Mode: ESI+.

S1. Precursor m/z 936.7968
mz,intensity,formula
623.503,100,C41H67O4+
88.112,95,C5H14N+
625.518,27,C41H69O4+
95.086,16,C7H11+
81.070,15,C6H9+
337.272,12,
601.517,11,
109.101,10,C8H13+
121.101,9,C9H13+
93.070,8,C7H9+
Which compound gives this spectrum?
The ion is best explained as C60H106NO6+. RT = 930 s Collision energy 25.

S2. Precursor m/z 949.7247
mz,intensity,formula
949.723,100,precursor
669.485,15,C43H66NaO4+
621.485,9,C39H66NaO4+
599.502,5,
647.503,4,
351.229,4,C22H32NaO2+
81.070,3,C6H9+
95.086,3,C7H11+
602.515,2,
603.517,2,C42H67O2+
Identity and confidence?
Likely formula C61H98O6 ([M+Na]+, ion C61H98NaO6+). Likely class: Glycerolipids. RT = 932 s Collision energy 25.

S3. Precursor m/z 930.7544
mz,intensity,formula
609.487,100,C40H65O4+
585.487,76,C38H65O4+
299.257,72,C18H35O3+
95.086,39,C7H11+
91.055,36,C7H7+
81.070,35,C6H9+
119.086,34,C9H11+
203.179,33,C15H23+
131.085,29,C10H11+
133.101,27,C10H13+
Identity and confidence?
Level 3: TG 57:10 | C60H96O6 | [M+NH4]+. RT = 933 s Collision energy 25.

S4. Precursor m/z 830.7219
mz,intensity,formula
533.456,100,C34H61O4+
599.503,41,C39H67O4+
575.503,30,C37H67O4+
109.101,25,C8H13+
95.086,19,C7H11+
81.070,18,C6H9+
123.117,13,C9H15+
337.273,11,C21H37O3+
263.236,11,C18H31O+
557.455,10,
Best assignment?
[M+NH4]+ of TG 49:4, C52H92O6 (rule-based lipid annotation). RT = 934 s Collision energy 25.

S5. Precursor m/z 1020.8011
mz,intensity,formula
699.534,100,C47H71O4+
675.534,90,C45H71O4+
91.055,74,C7H7+
119.086,69,C9H11+
203.179,63,C15H23+
81.070,60,C6H9+
133.101,58,C10H13+
105.070,58,C8H9+
93.070,57,C7H9+
95.086,56,C7H11+
Annotation?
Likely formula C67H102O6 ([M+NH4]+, ion C67H106NO6+). Likely class: Glycerolipids. RT = 935 s Collision energy 25.

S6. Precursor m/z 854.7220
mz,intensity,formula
509.455,100,
95.086,21,C7H11+
581.455,18,
623.502,15,C41H67O4+
109.101,14,C8H13+
81.070,13,C6H9+
595.470,9,
85.102,9,C6H13+
609.487,8,C40H65O4+
311.235,8,
What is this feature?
Level 3: TG 51:6 | C54H92O6 | [M+NH4]+. RT = 938 s Collision energy 25.

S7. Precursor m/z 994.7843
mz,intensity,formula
649.518,100,C43H69O4+
91.055,18,C7H7+
81.070,18,C6H9+
95.086,17,C7H11+
93.070,16,C7H9+
131.085,14,C10H11+
121.101,14,C9H13+
695.503,14,C47H67O4+
79.055,13,C6H7+
119.086,13,C9H11+
What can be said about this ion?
[M+NH4]+ of TG 62:13, C65H100O6 (rule-based lipid annotation). RT = 939 s Collision energy 25.

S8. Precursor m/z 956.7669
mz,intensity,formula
611.503,100,C40H67O4+
649.517,39,C43H69O4+
95.086,36,C7H11+
81.070,34,C6H9+
91.055,34,C7H7+
93.070,32,C7H9+
131.085,30,C10H11+
623.502,30,C41H67O4+
121.101,25,C9H13+
119.086,24,C9H11+
What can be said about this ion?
Composition C62H102NO6+; not identified further. Likely class: Glycerolipids. RT = 939 s Collision energy 25.

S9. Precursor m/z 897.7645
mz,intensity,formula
575.493,100,C36H65NO4+•
600.503,71,
576.496,69,
574.490,59,
599.496,54,
95.086,51,C7H11+
81.070,51,C6H9+
121.101,27,C9H13+
93.070,25,C7H9+
602.516,25,C38H68NO4+
Best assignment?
Composition C56H101N2O6+; not identified further. Another ion of the same compound would help confirm this. RT = 940 s Collision energy 25.

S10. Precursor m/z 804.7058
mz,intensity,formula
575.502,100,C37H67O4+
531.440,51,C34H59O4+
507.440,39,C32H59O4+
95.086,14,C7H11+
81.070,12,C6H9+
109.101,8,C8H13+
121.101,6,C9H13+
263.236,6,
123.117,6,C9H15+
83.086,5,C6H11+
Identity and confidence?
triacylglycerol; TG 47:3; C50H90O6; [M+NH4]+. RT = 941 s Collision energy 25.

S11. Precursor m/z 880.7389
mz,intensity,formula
535.471,100,C34H63O4+
95.086,29,C7H11+
575.502,28,C37H67O4+
81.070,25,C6H9+
197.081,20,C10H13O4+
109.101,19,C8H13+
121.101,17,C9H13+
607.469,16,
83.086,14,C6H11+
609.488,14,C40H65O4+
What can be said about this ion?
Level 3: TG 53:7 | C56H94O6 | [M+NH4]+. RT = 941 s Collision energy 25.

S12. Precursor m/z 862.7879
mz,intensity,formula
88.112,100,
575.502,86,C37H67O4+
603.534,37,C39H71O4+
95.086,8,C7H11+
109.101,6,C8H13+
81.070,6,C6H9+
83.086,4,
265.253,3,
123.117,3,
97.101,3,
Annotation?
Composition C54H104NO6+; not identified further. RT = 942 s Collision energy 25.

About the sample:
Mass spectrometer: Thermo Q Exactive Plus Orbitrap
Method: positive mode, reversed phase C18
Run type: pooled QC
Run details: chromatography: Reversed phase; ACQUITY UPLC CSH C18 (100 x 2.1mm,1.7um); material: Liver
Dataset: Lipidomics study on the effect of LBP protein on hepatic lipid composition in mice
